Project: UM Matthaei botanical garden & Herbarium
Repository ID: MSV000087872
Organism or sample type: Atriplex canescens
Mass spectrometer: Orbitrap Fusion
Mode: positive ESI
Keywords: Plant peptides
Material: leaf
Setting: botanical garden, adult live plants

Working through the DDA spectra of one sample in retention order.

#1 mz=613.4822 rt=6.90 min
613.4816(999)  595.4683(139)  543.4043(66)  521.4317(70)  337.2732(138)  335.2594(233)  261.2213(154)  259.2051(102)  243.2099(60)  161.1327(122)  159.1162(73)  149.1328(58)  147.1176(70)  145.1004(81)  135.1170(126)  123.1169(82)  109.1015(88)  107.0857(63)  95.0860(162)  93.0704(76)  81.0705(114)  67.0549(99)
Ion C39H65O5+, likely [M+H]+ of C39H64O5; structure open. Class: Glycerolipids.
Fragment ions: 67.0549: C5H7+; 81.0705: C6H9+; 93.0704: C7H9+; 95.0860: C7H11+; 107.0857: C8H11+; 109.1015: C8H13+; 123.1169: C9H15+; 135.1170: C10H15+; 145.1004: C11H13+; 147.1176: C11H15+; 149.1328: C11H17+; 159.1162: C12H15+; 161.1327: C12H17+; 243.2099: C18H27+; 259.2051: C18H27O+; 261.2213: C18H29O+; 335.2594: C21H35O3+; 337.2732: C21H37O3+; 543.4043: C34H55O5+; 613.4816: precursor

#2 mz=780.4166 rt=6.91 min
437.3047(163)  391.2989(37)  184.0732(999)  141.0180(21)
Unassigned.

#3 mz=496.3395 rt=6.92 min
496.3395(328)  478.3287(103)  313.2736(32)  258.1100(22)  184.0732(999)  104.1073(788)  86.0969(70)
LPC 16:0, C24H50NO7P, [M+H]+; lysophosphatidylcholine by its class-specific fragments.
Fragment ions: 86.0969: C5H12N+; 104.1073: C5H14NO+; 184.0732: C5H15NO4P+; 478.3287: C24H49NO6P+; 496.3395: precursor

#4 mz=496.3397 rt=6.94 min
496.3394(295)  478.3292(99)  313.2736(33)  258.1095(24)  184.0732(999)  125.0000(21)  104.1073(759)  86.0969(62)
LPC 16:0, C24H50NO7P, [M+H]+; lysophosphatidylcholine by its class-specific fragments. Branching and the place of the chain on the backbone are not determined.
Fragment ions: 86.0969: C5H12N+; 104.1073: C5H14NO+; 184.0732: C5H15NO4P+; 478.3292: C24H49NO6P+; 496.3394: precursor

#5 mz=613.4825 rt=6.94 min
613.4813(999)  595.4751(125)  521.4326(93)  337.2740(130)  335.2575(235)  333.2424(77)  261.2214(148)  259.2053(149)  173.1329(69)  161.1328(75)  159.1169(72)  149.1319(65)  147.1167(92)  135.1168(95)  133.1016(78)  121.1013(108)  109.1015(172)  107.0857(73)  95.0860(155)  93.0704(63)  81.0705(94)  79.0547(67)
The ion is C39H65O5+. Class: Glycerolipids.
Fragment ions: 79.0547: C6H7+; 81.0705: C6H9+; 93.0704: C7H9+; 95.0860: C7H11+; 107.0857: C8H11+; 109.1015: C8H13+; 121.1013: C9H13+; 133.1016: C10H13+; 135.1168: C10H15+; 147.1167: C11H15+; 149.1319: C11H17+; 159.1169: C12H15+; 161.1328: C12H17+; 173.1329: C13H17+; 259.2053: C18H27O+; 261.2214: C18H29O+; 333.2424: C21H33O3+; 335.2575: C21H35O3+; 337.2740: C21H37O3+; 595.4751: C39H63O4+; 613.4813: precursor

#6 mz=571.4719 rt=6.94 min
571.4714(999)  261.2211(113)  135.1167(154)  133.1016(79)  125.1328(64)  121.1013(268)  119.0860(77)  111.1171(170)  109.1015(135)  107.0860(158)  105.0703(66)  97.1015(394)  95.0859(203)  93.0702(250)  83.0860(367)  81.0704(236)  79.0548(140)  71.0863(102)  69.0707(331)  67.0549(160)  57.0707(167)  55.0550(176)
The ion is C37H63O4+. Class: Glycerolipids.
Fragment ions: 55.0550: C4H7+; 57.0707: C4H9+; 67.0549: C5H7+; 69.0707: C5H9+; 71.0863: C5H11+; 79.0548: C6H7+; 81.0704: C6H9+; 83.0860: C6H11+; 93.0702: C7H9+; 95.0859: C7H11+; 97.1015: C7H13+; 105.0703: C8H9+; 107.0860: C8H11+; 109.1015: C8H13+; 111.1171: C8H15+; 119.0860: C9H11+; 121.1013: C9H13+; 125.1328: C9H17+; 133.1016: C10H13+; 135.1167: C10H15+; 261.2211: C18H29O+; 571.4714: precursor

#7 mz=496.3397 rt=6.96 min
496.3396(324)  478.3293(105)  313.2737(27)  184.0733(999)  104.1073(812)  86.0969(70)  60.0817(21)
lysophosphatidylcholine; LPC 16:0; C24H50NO7P; [M+H]+. The spectrum gives chain length, not branching or attachment site.
Fragment ions: 86.0969: C5H12N+; 104.1073: C5H14NO+; 184.0733: C5H15NO4P+; 478.3293: C24H49NO6P+; 496.3396: precursor

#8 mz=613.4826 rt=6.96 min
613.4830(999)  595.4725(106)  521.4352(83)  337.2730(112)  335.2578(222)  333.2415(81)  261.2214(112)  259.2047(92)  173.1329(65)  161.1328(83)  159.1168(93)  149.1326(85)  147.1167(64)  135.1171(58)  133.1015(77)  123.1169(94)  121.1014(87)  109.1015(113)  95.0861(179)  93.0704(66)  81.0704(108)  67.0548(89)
The ion is C39H65O5+. Class: Glycerolipids.
Fragment ions: 67.0548: C5H7+; 81.0704: C6H9+; 93.0704: C7H9+; 95.0861: C7H11+; 109.1015: C8H13+; 121.1014: C9H13+; 123.1169: C9H15+; 133.1015: C10H13+; 135.1171: C10H15+; 147.1167: C11H15+; 149.1326: C11H17+; 159.1168: C12H15+; 161.1328: C12H17+; 173.1329: C13H17+; 259.2047: C18H27O+; 261.2214: C18H29O+; 333.2415: C21H33O3+; 335.2578: C21H35O3+; 337.2730: C21H37O3+; 521.4352: C36H57O2+; 595.4725: C39H63O4+; 613.4830: precursor

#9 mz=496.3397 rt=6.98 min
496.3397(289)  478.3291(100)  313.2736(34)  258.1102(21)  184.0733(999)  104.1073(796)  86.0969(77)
Lipid: LPC 16:0 (C24H50NO7P, [M+H]+).
Fragment ions: 86.0969: C5H12N+; 104.1073: C5H14NO+; 184.0733: C5H15NO4P+; 478.3291: C24H49NO6P+; 496.3397: precursor

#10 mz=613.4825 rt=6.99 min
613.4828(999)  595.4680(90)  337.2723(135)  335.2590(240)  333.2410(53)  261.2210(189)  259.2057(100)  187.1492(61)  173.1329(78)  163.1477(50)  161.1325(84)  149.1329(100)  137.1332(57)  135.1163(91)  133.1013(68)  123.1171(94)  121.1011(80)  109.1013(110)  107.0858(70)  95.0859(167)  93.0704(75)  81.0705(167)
The ion is C39H65O5+. Class: Glycerolipids.
Fragment ions: 81.0705: C6H9+; 93.0704: C7H9+; 95.0859: C7H11+; 107.0858: C8H11+; 109.1013: C8H13+; 121.1011: C9H13+; 123.1171: C9H15+; 133.1013: C10H13+; 135.1163: C10H15+; 137.1332: C10H17+; 149.1329: C11H17+; 161.1325: C12H17+; 163.1477: C12H19+; 173.1329: C13H17+; 187.1492: C14H19+; 259.2057: C18H27O+; 261.2210: C18H29O+; 335.2590: C21H35O3+; 337.2723: C21H37O3+; 613.4828: precursor

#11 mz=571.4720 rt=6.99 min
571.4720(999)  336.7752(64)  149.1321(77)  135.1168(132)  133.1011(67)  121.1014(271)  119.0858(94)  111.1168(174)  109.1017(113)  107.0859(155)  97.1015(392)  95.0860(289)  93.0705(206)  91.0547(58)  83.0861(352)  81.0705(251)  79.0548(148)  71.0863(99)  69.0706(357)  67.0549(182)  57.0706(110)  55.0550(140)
The ion is C37H63O4+. Class: Glycerolipids.
Fragment ions: 55.0550: C4H7+; 57.0706: C4H9+; 67.0549: C5H7+; 69.0706: C5H9+; 71.0863: C5H11+; 79.0548: C6H7+; 81.0705: C6H9+; 83.0861: C6H11+; 91.0547: C7H7+; 93.0705: C7H9+; 95.0860: C7H11+; 97.1015: C7H13+; 107.0859: C8H11+; 109.1017: C8H13+; 111.1168: C8H15+; 119.0858: C9H11+; 121.1014: C9H13+; 133.1011: C10H13+; 135.1168: C10H15+; 149.1321: C11H17+; 571.4720: precursor

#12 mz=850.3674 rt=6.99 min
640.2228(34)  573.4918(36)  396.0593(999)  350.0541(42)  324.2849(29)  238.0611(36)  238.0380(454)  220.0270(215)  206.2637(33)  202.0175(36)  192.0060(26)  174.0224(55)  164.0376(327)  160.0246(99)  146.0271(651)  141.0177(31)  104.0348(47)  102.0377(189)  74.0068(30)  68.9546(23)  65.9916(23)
Unassigned.

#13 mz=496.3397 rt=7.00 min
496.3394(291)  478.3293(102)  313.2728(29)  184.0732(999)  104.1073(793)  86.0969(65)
lysophosphatidylcholine; LPC 16:0; C24H50NO7P; [M+H]+.
Fragment ions: 86.0969: C5H12N+; 104.1073: C5H14NO+; 184.0732: C5H15NO4P+; 478.3293: C24H49NO6P+; 496.3394: precursor

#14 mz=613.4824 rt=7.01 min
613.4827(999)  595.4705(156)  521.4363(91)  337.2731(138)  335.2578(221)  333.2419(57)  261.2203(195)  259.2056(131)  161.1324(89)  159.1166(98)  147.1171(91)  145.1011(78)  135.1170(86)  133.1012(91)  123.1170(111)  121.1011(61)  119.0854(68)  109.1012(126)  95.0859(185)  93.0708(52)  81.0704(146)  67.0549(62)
The ion is C39H65O5+. Class: Glycerolipids.
Fragment ions: 67.0549: C5H7+; 81.0704: C6H9+; 93.0708: C7H9+; 95.0859: C7H11+; 109.1012: C8H13+; 119.0854: C9H11+; 121.1011: C9H13+; 123.1170: C9H15+; 133.1012: C10H13+; 135.1170: C10H15+; 145.1011: C11H13+; 147.1171: C11H15+; 159.1166: C12H15+; 161.1324: C12H17+; 259.2056: C18H27O+; 261.2203: C18H29O+; 333.2419: C21H33O3+; 335.2578: C21H35O3+; 337.2731: C21H37O3+; 521.4363: C36H57O2+; 595.4705: C39H63O4+; 613.4827: precursor

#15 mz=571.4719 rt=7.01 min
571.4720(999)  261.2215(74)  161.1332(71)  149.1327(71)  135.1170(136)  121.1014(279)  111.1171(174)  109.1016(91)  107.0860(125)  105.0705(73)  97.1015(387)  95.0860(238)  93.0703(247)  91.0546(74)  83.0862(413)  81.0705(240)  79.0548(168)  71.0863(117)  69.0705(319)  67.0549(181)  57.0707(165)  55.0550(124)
The ion is C37H63O4+. Class: Glycerolipids.
Fragment ions: 55.0550: C4H7+; 57.0707: C4H9+; 67.0549: C5H7+; 69.0705: C5H9+; 71.0863: C5H11+; 79.0548: C6H7+; 81.0705: C6H9+; 83.0862: C6H11+; 91.0546: C7H7+; 93.0703: C7H9+; 95.0860: C7H11+; 97.1015: C7H13+; 105.0705: C8H9+; 107.0860: C8H11+; 109.1016: C8H13+; 111.1171: C8H15+; 121.1014: C9H13+; 135.1170: C10H15+; 149.1327: C11H17+; 161.1332: C12H17+; 261.2215: C18H29O+; 571.4720: precursor

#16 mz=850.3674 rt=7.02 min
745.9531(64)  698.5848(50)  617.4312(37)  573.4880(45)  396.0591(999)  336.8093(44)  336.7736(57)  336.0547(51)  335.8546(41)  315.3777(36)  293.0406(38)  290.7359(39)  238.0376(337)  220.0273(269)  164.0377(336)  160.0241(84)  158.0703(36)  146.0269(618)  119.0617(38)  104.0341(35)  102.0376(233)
Not annotated.

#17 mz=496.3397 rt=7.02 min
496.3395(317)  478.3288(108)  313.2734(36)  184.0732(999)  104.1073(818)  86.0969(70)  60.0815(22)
Level 3: LPC 16:0 | C24H50NO7P | [M+H]+.
Fragment ions: 86.0969: C5H12N+; 104.1073: C5H14NO+; 184.0732: C5H15NO4P+; 478.3288: C24H49NO6P+; 496.3395: precursor

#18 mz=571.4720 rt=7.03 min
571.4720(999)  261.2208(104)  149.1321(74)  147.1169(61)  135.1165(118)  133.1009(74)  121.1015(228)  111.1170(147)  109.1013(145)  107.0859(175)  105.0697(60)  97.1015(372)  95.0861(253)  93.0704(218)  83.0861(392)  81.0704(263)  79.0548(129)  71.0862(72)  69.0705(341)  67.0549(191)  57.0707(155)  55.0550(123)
The ion is C37H63O4+. Class: Glycerolipids.
Fragment ions: 55.0550: C4H7+; 57.0707: C4H9+; 67.0549: C5H7+; 69.0705: C5H9+; 71.0862: C5H11+; 79.0548: C6H7+; 81.0704: C6H9+; 83.0861: C6H11+; 93.0704: C7H9+; 95.0861: C7H11+; 97.1015: C7H13+; 105.0697: C8H9+; 107.0859: C8H11+; 109.1013: C8H13+; 111.1170: C8H15+; 121.1015: C9H13+; 133.1009: C10H13+; 135.1165: C10H15+; 147.1169: C11H15+; 149.1321: C11H17+; 261.2208: C18H29O+; 571.4720: precursor

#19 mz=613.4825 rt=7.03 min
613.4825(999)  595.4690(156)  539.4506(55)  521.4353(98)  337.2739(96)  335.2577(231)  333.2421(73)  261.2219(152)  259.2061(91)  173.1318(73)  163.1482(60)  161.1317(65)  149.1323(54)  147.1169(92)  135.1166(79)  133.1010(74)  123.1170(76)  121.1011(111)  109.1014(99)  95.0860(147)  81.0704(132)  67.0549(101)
Ion C39H65O5+, likely [M+H]+ of C39H64O5; structure open. Class: Glycerolipids.
Fragment ions: 67.0549: C5H7+; 81.0704: C6H9+; 95.0860: C7H11+; 109.1014: C8H13+; 121.1011: C9H13+; 123.1170: C9H15+; 133.1010: C10H13+; 135.1166: C10H15+; 147.1169: C11H15+; 149.1323: C11H17+; 161.1317: C12H17+; 163.1482: C12H19+; 173.1318: C13H17+; 259.2061: C18H27O+; 261.2219: C18H29O+; 333.2421: C21H33O3+; 335.2577: C21H35O3+; 337.2739: C21H37O3+; 521.4353: C36H57O2+; 613.4825: precursor

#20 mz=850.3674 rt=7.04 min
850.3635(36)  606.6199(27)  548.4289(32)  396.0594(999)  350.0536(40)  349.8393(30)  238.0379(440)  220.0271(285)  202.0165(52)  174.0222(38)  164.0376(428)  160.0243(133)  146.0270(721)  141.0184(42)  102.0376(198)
No annotation.

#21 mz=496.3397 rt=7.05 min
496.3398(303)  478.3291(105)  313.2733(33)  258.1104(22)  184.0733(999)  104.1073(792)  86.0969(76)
Level 3: LPC 16:0 | C24H50NO7P | [M+H]+.
Fragment ions: 86.0969: C5H12N+; 104.1073: C5H14NO+; 184.0733: C5H15NO4P+; 478.3291: C24H49NO6P+; 496.3398: precursor

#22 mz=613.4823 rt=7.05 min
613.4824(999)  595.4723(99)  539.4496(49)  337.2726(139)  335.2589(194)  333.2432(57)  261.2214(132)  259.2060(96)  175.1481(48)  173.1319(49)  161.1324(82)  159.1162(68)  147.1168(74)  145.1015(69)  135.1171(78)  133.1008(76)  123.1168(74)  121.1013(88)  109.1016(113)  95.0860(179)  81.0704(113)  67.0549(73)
The ion is C39H65O5+. Class: Glycerolipids.
Fragment ions: 67.0549: C5H7+; 81.0704: C6H9+; 95.0860: C7H11+; 109.1016: C8H13+; 121.1013: C9H13+; 123.1168: C9H15+; 133.1008: C10H13+; 135.1171: C10H15+; 145.1015: C11H13+; 147.1168: C11H15+; 159.1162: C12H15+; 161.1324: C12H17+; 173.1319: C13H17+; 175.1481: C13H19+; 259.2060: C18H27O+; 261.2214: C18H29O+; 333.2432: C21H33O3+; 335.2589: C21H35O3+; 337.2726: C21H37O3+; 595.4723: C39H63O4+; 613.4824: precursor

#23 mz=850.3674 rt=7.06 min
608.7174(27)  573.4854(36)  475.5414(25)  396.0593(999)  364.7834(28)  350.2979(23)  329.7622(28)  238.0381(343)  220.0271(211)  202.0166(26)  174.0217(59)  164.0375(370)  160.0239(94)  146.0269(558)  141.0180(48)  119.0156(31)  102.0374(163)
No confident match or formula.

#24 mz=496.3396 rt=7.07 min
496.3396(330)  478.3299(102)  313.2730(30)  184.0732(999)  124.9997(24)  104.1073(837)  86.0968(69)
Level 3: LPC 16:0 | C24H50NO7P | [M+H]+. The spectrum gives chain length, not branching or attachment site.
Fragment ions: 86.0968: C5H12N+; 104.1073: C5H14NO+; 184.0732: C5H15NO4P+; 478.3299: C24H49NO6P+; 496.3396: precursor

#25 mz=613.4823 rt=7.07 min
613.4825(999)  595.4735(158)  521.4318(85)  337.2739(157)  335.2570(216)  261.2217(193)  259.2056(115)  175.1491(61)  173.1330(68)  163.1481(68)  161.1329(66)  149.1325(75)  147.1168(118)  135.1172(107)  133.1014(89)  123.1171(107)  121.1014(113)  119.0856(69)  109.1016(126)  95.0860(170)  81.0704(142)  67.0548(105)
The ion is C39H65O5+. Class: Glycerolipids.
Fragment ions: 67.0548: C5H7+; 81.0704: C6H9+; 95.0860: C7H11+; 109.1016: C8H13+; 119.0856: C9H11+; 121.1014: C9H13+; 123.1171: C9H15+; 133.1014: C10H13+; 135.1172: C10H15+; 147.1168: C11H15+; 149.1325: C11H17+; 161.1329: C12H17+; 163.1481: C12H19+; 173.1330: C13H17+; 175.1491: C13H19+; 259.2056: C18H27O+; 261.2217: C18H29O+; 335.2570: C21H35O3+; 337.2739: C21H37O3+; 595.4735: C39H63O4+; 613.4825: precursor
